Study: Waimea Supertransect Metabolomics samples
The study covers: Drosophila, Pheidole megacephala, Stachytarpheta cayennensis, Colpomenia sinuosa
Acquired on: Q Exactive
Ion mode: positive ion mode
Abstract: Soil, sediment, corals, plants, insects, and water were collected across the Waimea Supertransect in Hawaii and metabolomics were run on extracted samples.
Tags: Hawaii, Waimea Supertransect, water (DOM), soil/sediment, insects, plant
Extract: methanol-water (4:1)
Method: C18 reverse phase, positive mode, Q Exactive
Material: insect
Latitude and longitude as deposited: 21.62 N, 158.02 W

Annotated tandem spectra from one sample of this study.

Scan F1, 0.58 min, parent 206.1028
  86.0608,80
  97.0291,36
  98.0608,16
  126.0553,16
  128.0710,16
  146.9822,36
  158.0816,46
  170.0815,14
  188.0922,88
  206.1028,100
The ion is C8H16NO5+. Class: Organooxygen compounds. Estimated probability 1.00.
Annotated peaks: 86.0608 C4H8NO+ | 97.0291 C5H5O2+ | 98.0608 C5H8NO+ | 126.0553 C6H8NO2+ | 128.0710 C6H10NO2+ | 158.0816 C7H12NO3+ | 170.0815 C8H12NO3+ | 188.0922 C8H14NO4+ | 206.1028 C8H16NO5+ (precursor)

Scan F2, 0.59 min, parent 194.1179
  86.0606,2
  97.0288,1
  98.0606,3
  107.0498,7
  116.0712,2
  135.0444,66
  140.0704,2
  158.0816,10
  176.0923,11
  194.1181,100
The ion is C11H16NO2+. Estimated probability 1.00.
Annotated peaks: 98.0606 C5H8NO+ | 107.0498 C7H7O+ | 135.0444 C8H7O2+ | 194.1181 C11H16NO2+ (precursor)

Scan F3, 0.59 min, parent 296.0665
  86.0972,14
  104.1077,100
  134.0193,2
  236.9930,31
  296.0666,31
C8H20NO6P, seen as [M+K]+; assigned to Glycero-3-phosphocholine, C[N+](C)(C)CCOP(=O)([O-])OCC(O)CO. Estimated probability 0.95.
Chance of each structure for C8H20NO6P [M+K]+: Glycero-3-phosphocholine, C[N+](C)(C)CCOP(=O)([O-])OCC(O)CO (0.95) | not listed (0.05)
Annotated peaks: 86.0972 C5H12N+ | 104.1077 C5H14NO+ choline | 236.9930 C5H11KO6P+ | 296.0666 C8H20KNO6P+ (precursor)
